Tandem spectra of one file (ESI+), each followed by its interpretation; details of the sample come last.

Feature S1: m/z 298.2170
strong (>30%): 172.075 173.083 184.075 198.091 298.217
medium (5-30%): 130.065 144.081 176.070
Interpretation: Formula only (level 4): C20H27NO, [M+H]+. Observed at 12.7 min.
Annotated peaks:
- 130.065 C9H8N+ (C11H20O lost)
- 144.081 C10H10N+ (C10H18O lost)
- 172.075 C11H10NO+ (C9H18 lost)
- 184.075 C12H10NO+ (C8H18 lost)
- 198.091 C13H12NO+ (C7H16 lost)
- 298.217 C20H28NO+ precursor

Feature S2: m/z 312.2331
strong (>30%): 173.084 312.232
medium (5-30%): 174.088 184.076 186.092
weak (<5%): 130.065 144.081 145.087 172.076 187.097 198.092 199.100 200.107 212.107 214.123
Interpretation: C21H29NO, [M+H]+, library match (level 2). SMILES CCCCCCCCC=CCc1[nH]c2ccccc2c(=O)c1C Chain isomers are possible. Observed at 12.5 min.
Annotated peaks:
- 130.065 C9H8N+ (C12H22O lost)
- 144.081 C10H10N+ (C11H20O lost)
- 172.076 C11H10NO+ (C10H20 lost)
- 184.076 C12H10NO+ (C9H20 lost)
- 186.092 C12H12NO+ (C9H18 lost)
- 198.092 C13H12NO+ (C8H18 lost)
- 200.107 C13H14NO+ (C8H16 lost)
- 212.107 C14H14NO+ (C7H16 lost)
- 214.123 C14H16NO+ (C7H14 lost)
- 312.232 C21H30NO+ precursor

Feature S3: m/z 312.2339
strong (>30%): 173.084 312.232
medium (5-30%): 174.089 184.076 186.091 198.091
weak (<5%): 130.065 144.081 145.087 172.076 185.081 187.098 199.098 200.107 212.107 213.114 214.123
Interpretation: Level 2: C21H29NO | [M+H]+ | CCCCCCCCC=CCc1[nH]c2ccccc2c(=O)c1C Chain, branch and double-bond positions are not determined. Observed at 13.0 min.
Annotated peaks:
- 130.065 C9H8N+ (C12H22O lost)
- 144.081 C10H10N+ (C11H20O lost)
- 172.076 C11H10NO+ (C10H20 lost)
- 184.076 C12H10NO+ (C9H20 lost)
- 186.091 C12H12NO+ (C9H18 lost)
- 198.091 C13H12NO+ (C8H18 lost)
- 200.107 C13H14NO+ (C8H16 lost)
- 212.107 C14H14NO+ (C7H16 lost)
- 214.123 C14H16NO+ (C7H14 lost)
- 312.232 C21H30NO+ precursor

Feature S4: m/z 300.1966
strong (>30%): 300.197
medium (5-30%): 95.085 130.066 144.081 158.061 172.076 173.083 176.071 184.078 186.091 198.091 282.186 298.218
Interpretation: The ion is C19H26NO2+. Class: Quinolines and derivatives. Confidence 1.00. Observed at 13.3 min.
Annotated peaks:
- 95.085 C7H11+
- 130.066 C9H8N+ (C10H18O2 lost)
- 144.081 C10H10N+ (C9H16O2 lost)
- 158.061 C10H8NO+ (C9H18O lost)
- 172.076 C11H10NO+ (C8H16O lost)
- 176.071 C10H10NO2+ (C9H16 lost)
- 186.091 C12H12NO+ (C7H14O lost)
- 198.091 C13H12NO+ (C6H14O lost)
- 282.186 C19H24NO+ (H2O lost)
- 300.197 C19H26NO2+ precursor

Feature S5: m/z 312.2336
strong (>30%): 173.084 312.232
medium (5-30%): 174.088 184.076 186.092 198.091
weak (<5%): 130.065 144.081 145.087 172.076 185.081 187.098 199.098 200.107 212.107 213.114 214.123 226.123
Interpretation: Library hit: C(CC)CCCCCC=CCc1[nH]c2ccccc2c(=O)c1C; C21H29NO; [M+H]+. Chain, branch and double-bond positions are not determined. Observed at 12.8 min.
Annotated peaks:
- 130.065 C9H8N+ (C12H22O lost)
- 144.081 C10H10N+ (C11H20O lost)
- 172.076 C11H10NO+ (C10H20 lost)
- 184.076 C12H10NO+ (C9H20 lost)
- 186.092 C12H12NO+ (C9H18 lost)
- 198.091 C13H12NO+ (C8H18 lost)
- 200.107 C13H14NO+ (C8H16 lost)
- 212.107 C14H14NO+ (C7H16 lost)
- 214.123 C14H16NO+ (C7H14 lost)
- 312.232 C21H30NO+ precursor

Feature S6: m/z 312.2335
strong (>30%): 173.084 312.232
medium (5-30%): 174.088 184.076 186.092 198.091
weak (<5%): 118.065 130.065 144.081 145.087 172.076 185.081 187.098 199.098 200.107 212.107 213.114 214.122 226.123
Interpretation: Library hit: CCCCCCCCC=CCc1[nH]c2ccccc2c(=O)c1C; C21H29NO; [M+H]+. Branching and double-bond position are not determined by this spectrum. Observed at 12.8 min.
Annotated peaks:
- 130.065 C9H8N+ (C12H22O lost)
- 144.081 C10H10N+ (C11H20O lost)
- 172.076 C11H10NO+ (C10H20 lost)
- 184.076 C12H10NO+ (C9H20 lost)
- 186.092 C12H12NO+ (C9H18 lost)
- 198.091 C13H12NO+ (C8H18 lost)
- 200.107 C13H14NO+ (C8H16 lost)
- 212.107 C14H14NO+ (C7H16 lost)
- 214.122 C14H16NO+ (C7H14 lost)
- 312.232 C21H30NO+ precursor

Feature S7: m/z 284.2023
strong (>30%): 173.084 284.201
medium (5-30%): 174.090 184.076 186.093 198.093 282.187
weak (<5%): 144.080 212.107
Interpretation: Best formula C19H25NO as [M+H]+; not identified further. Observed at 13.7 min.
Annotated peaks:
- 144.080 C10H10N+ (C9H16O lost)
- 184.076 C12H10NO+ (C7H16 lost)
- 186.093 C12H12NO+ (C7H14 lost)
- 198.093 C13H12NO+ (C6H14 lost)
- 212.107 C14H14NO+ (C5H12 lost)
- 284.201 C19H26NO+ precursor

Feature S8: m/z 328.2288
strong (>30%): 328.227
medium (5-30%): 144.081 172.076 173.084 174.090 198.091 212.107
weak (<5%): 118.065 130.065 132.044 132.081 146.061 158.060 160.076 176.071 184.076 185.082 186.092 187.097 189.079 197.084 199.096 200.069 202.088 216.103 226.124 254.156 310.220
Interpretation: Level 4: C21H29NO2 | [M+H]+. Observed at 12.6 min.
Annotated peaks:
- 118.065 C8H8N+
- 130.065 C9H8N+ (C12H22O2 lost)
- 132.044 C8H6NO+ (C13H24O lost)
- 132.081 C9H10N+ (C12H20O2 lost)
- 144.081 C10H10N+ (C11H20O2 lost)
- 146.061 C9H8NO+ (C12H22O lost)
- 158.060 C10H8NO+ (C11H22O lost)
- 160.076 C10H10NO+ (C11H20O lost)
- 172.076 C11H10NO+ (C10H20O lost)
- 176.071 C10H10NO2+ (C11H20 lost)
- 184.076 C12H10NO+ (C9H20O lost)
- 186.092 C12H12NO+ (C9H18O lost)
- 198.091 C13H12NO+ (C8H18O lost)
- 200.069 C12H10NO2+ (C9H20 lost)
- 202.088 C12H12NO2+ (C9H18 lost)
- 212.107 C14H14NO+ (C7H16O lost)
- 216.103 C13H14NO2+ (C8H16 lost)
- 226.124 C15H16NO+ (C6H14O lost)
- 254.156 C17H20NO+ (C4H10O lost)
- 328.227 C21H30NO2+ precursor

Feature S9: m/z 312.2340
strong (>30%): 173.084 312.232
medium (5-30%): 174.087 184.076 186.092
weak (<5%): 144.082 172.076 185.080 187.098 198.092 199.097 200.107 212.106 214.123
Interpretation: Level 2: C21H29NO | [M+H]+ | CCCCCCCCC=CCc1[nH]c2ccccc2c(=O)c1C The spectrum does not place double bonds or branches. Observed at 13.1 min.
Annotated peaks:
- 144.082 C10H10N+ (C11H20O lost)
- 172.076 C11H10NO+ (C10H20 lost)
- 184.076 C12H10NO+ (C9H20 lost)
- 186.092 C12H12NO+ (C9H18 lost)
- 198.092 C13H12NO+ (C8H18 lost)
- 200.107 C13H14NO+ (C8H16 lost)
- 212.106 C14H14NO+ (C7H16 lost)
- 214.123 C14H16NO+ (C7H14 lost)
- 312.232 C21H30NO+ precursor

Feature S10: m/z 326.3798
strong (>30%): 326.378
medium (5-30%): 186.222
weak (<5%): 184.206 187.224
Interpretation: Didecyl-dimethylammonium, CCCCCCCCCC[N+](C)(C)CCCCCCCCCC or a close isomer (C22H48N, [M]+). Class: Organonitrogen compounds. Confidence 0.96. Observed at 13.5 min.
Annotated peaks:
- 184.206 C12H26N+ (C10H22 lost)
- 186.222 C12H28N+ (C10H20 lost)
- 326.378 C22H48N+ precursor
Chance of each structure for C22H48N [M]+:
- Didecyl-dimethylammonium, CCCCCCCCCC[N+](C)(C)CCCCCCCCCC, p=0.96
- something else, p=0.04

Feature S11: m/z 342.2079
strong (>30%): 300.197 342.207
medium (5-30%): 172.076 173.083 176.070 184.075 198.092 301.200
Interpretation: The ion is C21H28NO3+. Confidence 0.94. Observed at 12.4 min.
Annotated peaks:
- 172.076 C11H10NO+ (C10H18O2 lost)
- 176.070 C10H10NO2+ (C11H18O lost)
- 184.075 C12H10NO+ (C9H18O2 lost)
- 198.092 C13H12NO+ (C8H16O2 lost)
- 300.197 C19H26NO2+ (C2H2O lost)
- 342.207 C21H28NO3+ precursor

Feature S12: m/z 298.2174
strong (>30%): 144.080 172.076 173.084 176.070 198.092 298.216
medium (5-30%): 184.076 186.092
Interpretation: Likely formula C20H27NO ([M+H]+, ion C20H28NO+). Confidence 0.92. Observed at 12.6 min.
Annotated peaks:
- 144.080 C10H10N+ (C10H18O lost)
- 172.076 C11H10NO+ (C9H18 lost)
- 184.076 C12H10NO+ (C8H18 lost)
- 186.092 C12H12NO+ (C8H16 lost)
- 198.092 C13H12NO+ (C7H16 lost)
- 298.216 C20H28NO+ precursor
Chance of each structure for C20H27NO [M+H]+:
- 2-dec-2-enyl-3-methyl-1H-quinolin-4-one, CCCCCCCC=CCc1[nH]c2ccccc2c(=O)c1C (in silico), p=0.08
- 3-ethyl-2-non-2-enyl-1H-quinolin-4-one, CCCCCCC=CCc1[nH]c2ccccc2c(=O)c1CC, p=0.07
- 1,3-dimethyl-2-[(E)-non-2-enyl]quinolin-4-one, CCCCCCC=CCc1c(C)c(=O)c2ccccc2n1C, p=0.04
- something else, p=0.81

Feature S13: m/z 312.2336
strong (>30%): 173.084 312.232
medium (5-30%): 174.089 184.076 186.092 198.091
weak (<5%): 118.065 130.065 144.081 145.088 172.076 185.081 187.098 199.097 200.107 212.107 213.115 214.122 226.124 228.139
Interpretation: [M+H]+ of C21H29NO; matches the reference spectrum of CCCCCCCCC=CCc1[nH]c2ccccc2c(=O)c1C. Branching and double-bond position are not determined by this spectrum. Observed at 13.0 min.
Annotated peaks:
- 130.065 C9H8N+ (C12H22O lost)
- 144.081 C10H10N+ (C11H20O lost)
- 172.076 C11H10NO+ (C10H20 lost)
- 184.076 C12H10NO+ (C9H20 lost)
- 186.092 C12H12NO+ (C9H18 lost)
- 198.091 C13H12NO+ (C8H18 lost)
- 200.107 C13H14NO+ (C8H16 lost)
- 212.107 C14H14NO+ (C7H16 lost)
- 214.122 C14H16NO+ (C7H14 lost)
- 312.232 C21H30NO+ precursor

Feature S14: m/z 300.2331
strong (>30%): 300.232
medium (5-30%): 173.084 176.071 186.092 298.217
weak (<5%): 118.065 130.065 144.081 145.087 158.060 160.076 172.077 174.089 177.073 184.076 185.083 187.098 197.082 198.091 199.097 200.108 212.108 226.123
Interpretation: Likely formula C20H29NO ([M+H]+, ion C20H30NO+). Confidence 0.99. Observed at 12.3 min.
Annotated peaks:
- 130.065 C9H8N+ (C11H22O lost)
- 144.081 C10H10N+ (C10H20O lost)
- 158.060 C10H8NO+ (C10H22 lost)
- 172.077 C11H10NO+ (C9H20 lost)
- 186.092 C12H12NO+ (C8H18 lost)
- 200.108 C13H14NO+ (C7H16 lost)
- 300.232 C20H30NO+ precursor
Chance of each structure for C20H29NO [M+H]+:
- 2-decyl-3-methyl-1H-quinolin-4-one, CCCCCCCCCCc1[nH]c2ccccc2c(=O)c1C (in silico), p=0.19
- 2-Undecyl-4(1H)-quinolinone, CCCCCCCCCCCc1cc(=O)c2ccccc2[nH]1, p=0.04
- CCCCCCCCCCc1cc(OC)c2ccccc2n1, p=0.04
- 2-(6,7-dimethyloctyl)-3-methyl-1H-quinolin-4-one, Cc1c(CCCCCC(C)C(C)C)[nH]c2ccccc2c1=O, p=0.04
- 1-methyl-2-n-decylquinolin-4(1h)-one, CCCCCCCCCCc1cc(=O)c2ccccc2n1C, p=0.03
- something else, p=0.66

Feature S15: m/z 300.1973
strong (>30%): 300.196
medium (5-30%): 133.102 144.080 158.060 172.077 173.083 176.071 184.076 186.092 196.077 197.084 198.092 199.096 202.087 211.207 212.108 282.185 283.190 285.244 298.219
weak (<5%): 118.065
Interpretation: Formula C19H25NO2 ([M+H]+), rings plus double bonds: 8. No structure assigned. Observed at 13.1 min.
Annotated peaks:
- 118.065 C8H8N+ (C11H18O2 lost)
- 133.102 C10H13+ (C9H13NO2 lost)
- 144.080 C10H10N+ (C9H16O2 lost)
- 158.060 C10H8NO+ (C9H18O lost)
- 172.077 C11H10NO+ (C8H16O lost)
- 176.071 C10H10NO2+ (C9H16 lost)
- 184.076 C12H10NO+ (C7H16O lost)
- 186.092 C12H12NO+ (C7H14O lost)
- 198.092 C13H12NO+ (C6H14O lost)
- 202.087 C12H12NO2+ (C7H14 lost)
- 212.108 C14H14NO+ (C5H12O lost)
- 282.185 C19H24NO+ (H2O lost)
- 300.196 C19H26NO2+ precursor

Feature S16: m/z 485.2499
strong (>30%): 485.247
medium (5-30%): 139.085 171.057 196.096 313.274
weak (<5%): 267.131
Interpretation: Unknown. Observed at 12.4 min.

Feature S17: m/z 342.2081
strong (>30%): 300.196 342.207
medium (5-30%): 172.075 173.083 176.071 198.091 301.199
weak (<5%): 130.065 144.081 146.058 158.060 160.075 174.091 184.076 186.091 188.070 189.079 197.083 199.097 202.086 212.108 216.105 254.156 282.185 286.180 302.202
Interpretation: The ion is C21H28NO3+. Class: Quinolines and derivatives. Confidence 0.94. Observed at 12.4 min.
Annotated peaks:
- 172.075 C11H10NO+ (C10H18O2 lost)
- 174.091 C11H12NO+ (C10H16O2 lost)
- 176.071 C10H10NO2+ (C11H18O lost)
- 198.091 C13H12NO+ (C8H16O2 lost)
- 300.196 C19H26NO2+ (C2H2O lost)
- 342.207 C21H28NO3+ precursor

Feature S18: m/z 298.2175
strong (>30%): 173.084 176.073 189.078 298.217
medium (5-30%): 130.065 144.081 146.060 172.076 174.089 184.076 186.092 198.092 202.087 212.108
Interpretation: Likely formula C20H27NO ([M+H]+, ion C20H28NO+). Confidence 0.98. Observed at 12.5 min.
Annotated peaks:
- 130.065 C9H8N+ (C11H20O lost)
- 144.081 C10H10N+ (C10H18O lost)
- 146.060 C9H8NO+ (C11H20 lost)
- 172.076 C11H10NO+ (C9H18 lost)
- 184.076 C12H10NO+ (C8H18 lost)
- 186.092 C12H12NO+ (C8H16 lost)
- 198.092 C13H12NO+ (C7H16 lost)
- 212.108 C14H14NO+ (C6H14 lost)
- 298.217 C20H28NO+ precursor
Chance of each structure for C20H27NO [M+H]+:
- 3-ethyl-2-non-1-enyl-1H-quinolin-4-one, CCCCCCCC=Cc1[nH]c2ccccc2c(=O)c1CC, p=0.11
- 1,3-dimethyl-2-[(E)-non-2-enyl]quinolin-4-one, CCCCCCC=CCc1c(C)c(=O)c2ccccc2n1C, p=0.07
- 2-dec-2-enyl-3-methyl-1H-quinolin-4-one, CCCCCCCC=CCc1[nH]c2ccccc2c(=O)c1C (in silico), p=0.06
- 2-[(E)-dec-1-enyl]-1-methylquinolin-4-one, CCCCCCCCC=Cc1cc(=O)c2ccccc2n1C, p=0.04
- something else, p=0.72

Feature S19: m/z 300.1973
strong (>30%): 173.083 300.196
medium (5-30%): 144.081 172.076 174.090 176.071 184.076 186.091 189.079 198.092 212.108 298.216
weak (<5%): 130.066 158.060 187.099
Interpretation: The ion is C19H26NO2+. Confidence 1.00. Observed at 12.5 min.
Annotated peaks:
- 130.066 C9H8N+ (C10H18O2 lost)
- 144.081 C10H10N+ (C9H16O2 lost)
- 158.060 C10H8NO+ (C9H18O lost)
- 172.076 C11H10NO+ (C8H16O lost)
- 174.090 C11H12NO+ (C8H14O lost)
- 176.071 C10H10NO2+ (C9H16 lost)
- 184.076 C12H10NO+ (C7H16O lost)
- 186.091 C12H12NO+ (C7H14O lost)
- 198.092 C13H12NO+ (C6H14O lost)
- 212.108 C14H14NO+ (C5H12O lost)
- 300.196 C19H26NO2+ precursor

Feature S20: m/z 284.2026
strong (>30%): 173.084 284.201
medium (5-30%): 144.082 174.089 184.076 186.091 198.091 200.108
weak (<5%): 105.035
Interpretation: The ion is C19H26NO+. Confidence 1.00. Observed at 13.9 min.
Annotated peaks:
- 105.035 C7H5O+ (C12H21N lost)
- 144.082 C10H10N+ (C9H16O lost)
- 184.076 C12H10NO+ (C7H16 lost)
- 186.091 C12H12NO+ (C7H14 lost)
- 198.091 C13H12NO+ (C6H14 lost)
- 200.108 C13H14NO+ (C6H12 lost)
- 284.201 C19H26NO+ precursor

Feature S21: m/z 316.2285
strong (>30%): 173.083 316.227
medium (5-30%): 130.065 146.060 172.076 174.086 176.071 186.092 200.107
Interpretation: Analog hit: 1-methyl-2-undecylquinolin-4-one | CCCCCCCCCCCc1cc(=O)c2ccccc2n1C | [M+H]+ | delta +1.9793 | +O -CH2. That gives C20H29NO2 ([M+H]+). The scaffold is a hypothesis. Observed at 12.3 min.
Annotated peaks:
- 130.065 C9H8N+ (C11H22O2 lost)
- 146.060 C9H8NO+ (C11H22O lost)
- 172.076 C11H10NO+ (C9H20O lost)
- 176.071 C10H10NO2+ (C10H20 lost)
- 186.092 C12H12NO+ (C8H18O lost)
- 200.107 C13H14NO+ (C7H16O lost)
- 316.227 C20H30NO2+ precursor

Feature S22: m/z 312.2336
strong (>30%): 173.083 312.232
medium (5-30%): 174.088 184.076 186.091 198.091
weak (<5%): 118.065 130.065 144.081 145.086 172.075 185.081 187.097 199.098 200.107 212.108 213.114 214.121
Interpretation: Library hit: CCCCCCCCC=CCc1[nH]c2ccccc2c(=O)c1C; C21H29NO; [M+H]+. Chain isomers are possible. Observed at 12.8 min.
Annotated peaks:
- 130.065 C9H8N+ (C12H22O lost)
- 144.081 C10H10N+ (C11H20O lost)
- 172.075 C11H10NO+ (C10H20 lost)
- 184.076 C12H10NO+ (C9H20 lost)
- 186.091 C12H12NO+ (C9H18 lost)
- 198.091 C13H12NO+ (C8H18 lost)
- 200.107 C13H14NO+ (C8H16 lost)
- 212.108 C14H14NO+ (C7H16 lost)
- 214.121 C14H16NO+ (C7H14 lost)
- 312.232 C21H30NO+ precursor

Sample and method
Sample origin: Burkholderia thailandensis
Mass spectrometer: impact II
Study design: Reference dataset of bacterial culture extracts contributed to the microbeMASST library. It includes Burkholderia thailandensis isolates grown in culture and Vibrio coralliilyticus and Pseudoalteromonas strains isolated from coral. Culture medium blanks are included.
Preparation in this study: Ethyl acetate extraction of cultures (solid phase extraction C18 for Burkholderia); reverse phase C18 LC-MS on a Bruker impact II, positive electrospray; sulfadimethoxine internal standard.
Material: bacterial culture extract
Extract: ethyl acetate (100%)
